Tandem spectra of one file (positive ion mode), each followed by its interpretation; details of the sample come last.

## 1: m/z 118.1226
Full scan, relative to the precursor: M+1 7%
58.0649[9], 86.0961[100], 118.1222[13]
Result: Ion formula C6H16NO+; adduct and structure open. Retention 5.8 min. CE 35.
Annotated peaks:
  118.1222 = C6H16NO+ precursor
  86.0961 = C5H12N+ (CH4O lost)
  58.0649 = C3H8N+ (C3H8O lost)

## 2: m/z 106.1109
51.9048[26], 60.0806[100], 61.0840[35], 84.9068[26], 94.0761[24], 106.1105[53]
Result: No annotation. Retention 5.8 min. CE 35.

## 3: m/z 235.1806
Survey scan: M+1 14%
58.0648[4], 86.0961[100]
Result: Ion C14H23N2O+, likely [M+H]+ of C14H22N2O; structure open. Retention 5.8 min. CE 35.
Annotated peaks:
  86.0961 = C5H12N+
  58.0648 = C3H8N+

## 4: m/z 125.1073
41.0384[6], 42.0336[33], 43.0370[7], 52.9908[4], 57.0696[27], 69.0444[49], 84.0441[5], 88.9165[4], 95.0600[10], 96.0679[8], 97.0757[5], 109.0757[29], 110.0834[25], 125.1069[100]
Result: Ion formula C7H13N2+; adduct and structure open. Likely class: Azoles. Retention 5.8 min. CE 35.
Annotated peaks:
  125.1069 = C7H13N2+ precursor
  109.0757 = C6H9N2+ (CH4 lost)
  97.0757 = C5H9N2+ (C2H4 lost)
  95.0600 = C5H7N2+ (C2H6 lost)
  69.0444 = C3H5N2+ (C4H8 lost)
  57.0696 = C4H9+ (C3H4N2 lost)
  42.0336 = C2H4N+ (C5H9N lost)
  41.0384 = C3H5+ (C4H8N2 lost)

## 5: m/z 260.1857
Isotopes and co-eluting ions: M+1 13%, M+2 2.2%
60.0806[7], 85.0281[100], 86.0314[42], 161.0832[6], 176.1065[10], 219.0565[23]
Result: Ion formula C13H26NO4+; adduct and structure open. Retention 5.8 min. CE 35.
Annotated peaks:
  176.1065 = C11H14NO+ (C2H12O3 lost)
  85.0281 = C4H5O2+
  60.0806 = C3H10N+

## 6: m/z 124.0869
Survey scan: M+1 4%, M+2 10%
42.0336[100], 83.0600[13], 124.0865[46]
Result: Ion formula C6H10N3+; adduct and structure open. Retention 5.8 min. CE 35.
Annotated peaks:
  124.0865 = C6H10N3+ precursor
  83.0600 = C4H7N2+ (C2H3N lost)
  42.0336 = C2H4N+ (C4H6N2 lost)

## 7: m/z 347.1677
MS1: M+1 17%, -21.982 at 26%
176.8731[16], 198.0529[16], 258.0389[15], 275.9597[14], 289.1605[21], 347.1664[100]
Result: Not annotated. Retention 5.8 min. CE 35.

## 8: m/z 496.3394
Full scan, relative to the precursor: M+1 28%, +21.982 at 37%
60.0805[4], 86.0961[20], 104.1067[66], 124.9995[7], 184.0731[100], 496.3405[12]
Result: lysophosphatidylcholine; LPC 16:0; C24H50NO7P; [M+H]+. Branching and the place of the chain on the backbone are not determined. Retention 5.9 min. CE 35.
Annotated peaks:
  496.3405 = C24H51NO7P+ precursor
  184.0731 = C5H15NO4P+
  124.9995 = C2H6O4P+
  104.1067 = C5H14NO+
  86.0961 = C5H12N+
  60.0805 = C3H10N+

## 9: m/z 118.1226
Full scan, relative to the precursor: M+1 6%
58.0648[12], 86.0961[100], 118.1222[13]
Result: Ion formula C6H16NO+; adduct and structure open. Retention 5.9 min. CE 35.
Annotated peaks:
  118.1222 = C6H16NO+ precursor
  86.0961 = C5H12N+ (CH4O lost)
  58.0648 = C3H8N+ (C3H8O lost)

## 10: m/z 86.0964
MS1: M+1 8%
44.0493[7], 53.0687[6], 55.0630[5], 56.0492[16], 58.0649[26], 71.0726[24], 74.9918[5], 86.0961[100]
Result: Ion formula C5H12N+; adduct and structure open. Retention 5.9 min. CE 35.
Annotated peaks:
  86.0961 = C5H12N+ precursor
  58.0649 = C3H8N+ (C2H4 lost)
  56.0492 = C3H6N+ (C2H6 lost)
  44.0493 = C2H6N+ (C3H6 lost)

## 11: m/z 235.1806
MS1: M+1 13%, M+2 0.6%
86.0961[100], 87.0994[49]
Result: Ion C14H23N2O+, likely [M+H]+ of C14H22N2O; structure open. Likely class: Benzene and substituted derivatives. Retention 5.9 min. CE 35.
Annotated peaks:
  86.0961 = C5H12N+

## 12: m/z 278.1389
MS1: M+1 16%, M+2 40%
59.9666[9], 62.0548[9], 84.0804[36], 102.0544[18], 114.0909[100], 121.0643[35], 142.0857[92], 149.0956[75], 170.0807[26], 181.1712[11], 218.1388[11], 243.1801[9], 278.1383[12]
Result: Ion C15H20NO4+, likely [M+H]+ of C15H19NO4; structure open. Likely class: Carboxylic acids and derivatives. Retention 5.9 min. CE 35.
Annotated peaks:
  278.1383 = C15H20NO4+ precursor
  170.0807 = C8H12NO3+
  149.0956 = C10H13O+
  142.0857 = C7H12NO2+
  121.0643 = C8H9O+
  114.0909 = C6H12NO+
  102.0544 = C4H8NO2+
  84.0804 = C5H10N+

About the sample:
Sample origin: Homo sapiens
Mass spectrometer: Thermo Orbitrap Fusion Lumos Tribrid
Study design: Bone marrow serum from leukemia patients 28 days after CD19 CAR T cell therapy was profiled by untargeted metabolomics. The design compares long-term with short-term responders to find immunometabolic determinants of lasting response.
Sample metadata: material: bone marrow serum; clinical group: leukemia, long-term responder to CD19 CAR T therapy; method: HILIC positive; treatment: CD19 CAR T cell therapy; time: day 28 after CAR T infusion
Study: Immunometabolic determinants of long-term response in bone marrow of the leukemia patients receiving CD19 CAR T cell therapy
